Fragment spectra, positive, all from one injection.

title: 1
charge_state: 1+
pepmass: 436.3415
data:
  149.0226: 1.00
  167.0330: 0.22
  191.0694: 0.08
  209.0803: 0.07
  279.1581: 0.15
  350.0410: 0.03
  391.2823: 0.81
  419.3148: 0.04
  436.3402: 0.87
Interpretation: Likely formula C26H42O4 ([M+NH4]+, ion C26H46NO4+). Class: Benzene and substituted derivatives. Confidence 0.94. Elutes at 584 s.
Peak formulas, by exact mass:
- 149.0226 C8H5O3+
- 167.0330 C8H7O4+
- 191.0694 C11H11O3+
- 209.0803 C11H13O4+
- 279.1581 C16H23O4+
- 391.2823 C24H39O4+ loss of C2H7N
- 419.3148 C26H43O4+ loss of NH3
- 436.3402 C26H46NO4+ precursor

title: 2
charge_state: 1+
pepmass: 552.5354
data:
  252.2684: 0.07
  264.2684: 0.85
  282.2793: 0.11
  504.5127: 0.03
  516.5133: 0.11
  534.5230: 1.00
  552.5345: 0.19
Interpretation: [M+H]+ of Cer 18:1;O2/17:0, C35H69NO3 (rule-based lipid annotation). Double-bond positions are not determined. Elutes at 435 s.
Peak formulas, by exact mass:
- 252.2684 C17H34N+
- 264.2684 C18H34N+
- 282.2793 C18H36NO+
- 516.5133 C35H66NO+ loss of 2 H2O
- 534.5230 C35H68NO2+ loss of H2O
- 552.5345 C35H70NO3+ precursor

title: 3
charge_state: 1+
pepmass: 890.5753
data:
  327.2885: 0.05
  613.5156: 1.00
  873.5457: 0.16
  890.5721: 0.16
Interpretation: Likely formula C46H81O13P ([M+NH4]+, ion C46H85NO13P+). Class: Glycerophospholipids. Confidence 0.99. Elutes at 328 s.
Peak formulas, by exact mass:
- 327.2885 C20H39O3+
- 873.5457 C46H82O13P+ loss of NH3
- 890.5721 C46H85NO13P+ precursor

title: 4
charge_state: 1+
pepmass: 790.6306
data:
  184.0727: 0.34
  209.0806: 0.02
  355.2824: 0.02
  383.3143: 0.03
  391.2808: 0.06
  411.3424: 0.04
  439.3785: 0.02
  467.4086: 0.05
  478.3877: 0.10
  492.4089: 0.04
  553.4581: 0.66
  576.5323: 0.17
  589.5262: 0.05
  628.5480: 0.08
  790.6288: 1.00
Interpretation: Lipid: PC 36:0 (C44H88NO8P, [M+H]+). Elutes at 502 s.
Peak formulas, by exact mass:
- 184.0727 C5H15NO4P+
- 383.3143 C23H43O4+
- 391.2808 C24H39O4+
- 467.4086 C29H55O4+
- 553.4581 C30H66O6P+
- 576.5323 C37H70NO3+
- 790.6288 C44H89NO8P+ precursor

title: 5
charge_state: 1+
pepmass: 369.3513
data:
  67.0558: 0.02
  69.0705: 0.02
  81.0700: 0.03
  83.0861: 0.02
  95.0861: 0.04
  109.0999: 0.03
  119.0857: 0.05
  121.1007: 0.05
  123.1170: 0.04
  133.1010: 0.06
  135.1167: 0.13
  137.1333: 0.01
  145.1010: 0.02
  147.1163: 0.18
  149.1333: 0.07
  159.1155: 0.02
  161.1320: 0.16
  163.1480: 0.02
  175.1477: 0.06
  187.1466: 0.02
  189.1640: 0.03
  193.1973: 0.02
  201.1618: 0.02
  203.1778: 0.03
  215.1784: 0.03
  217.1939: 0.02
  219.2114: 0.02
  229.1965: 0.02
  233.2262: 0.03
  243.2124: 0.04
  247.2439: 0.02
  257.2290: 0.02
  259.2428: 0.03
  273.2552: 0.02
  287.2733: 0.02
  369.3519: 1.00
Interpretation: Composition C27H45+; not identified further. Class: Steroids and steroid derivatives. Confidence 1.00. Elutes at 678 s.
Peak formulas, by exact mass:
- 69.0705 C5H9+
- 81.0700 C6H9+
- 83.0861 C6H11+
- 95.0861 C7H11+
- 109.0999 C8H13+
- 119.0857 C9H11+
- 121.1007 C9H13+
- 123.1170 C9H15+
- 133.1010 C10H13+
- 135.1167 C10H15+
- 137.1333 C10H17+
- 145.1010 C11H13+
- 147.1163 C11H15+
- 149.1333 C11H17+
- 159.1155 C12H15+
- 161.1320 C12H17+
- 163.1480 C12H19+
- 175.1477 C13H19+
- 187.1466 C14H19+
- 189.1640 C14H21+
- 201.1618 C15H21+
- 203.1778 C15H23+
- 215.1784 C16H23+
- 217.1939 C16H25+
- 219.2114 C16H27+
- 229.1965 C17H25+
- 233.2262 C17H29+
- 243.2124 C18H27+
- 247.2439 C18H31+
- 259.2428 C19H31+
- 273.2552 C20H33+ loss of C7H12
- 287.2733 C21H35+ loss of C6H10
- 369.3519 C27H45+ precursor

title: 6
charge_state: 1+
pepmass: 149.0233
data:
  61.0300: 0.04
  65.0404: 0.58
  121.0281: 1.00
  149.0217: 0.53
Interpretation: Composition C8H5O3+; not identified further. May be an in-source fragment. Confidence 1.00. Elutes at 490 s.
Peak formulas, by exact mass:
- 121.0281 C7H5O2+ loss of CO
- 149.0217 C8H5O3+ precursor

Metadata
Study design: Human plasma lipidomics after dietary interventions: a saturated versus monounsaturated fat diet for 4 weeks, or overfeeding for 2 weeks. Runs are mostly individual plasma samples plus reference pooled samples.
Run details: run type: pooled QC
Title: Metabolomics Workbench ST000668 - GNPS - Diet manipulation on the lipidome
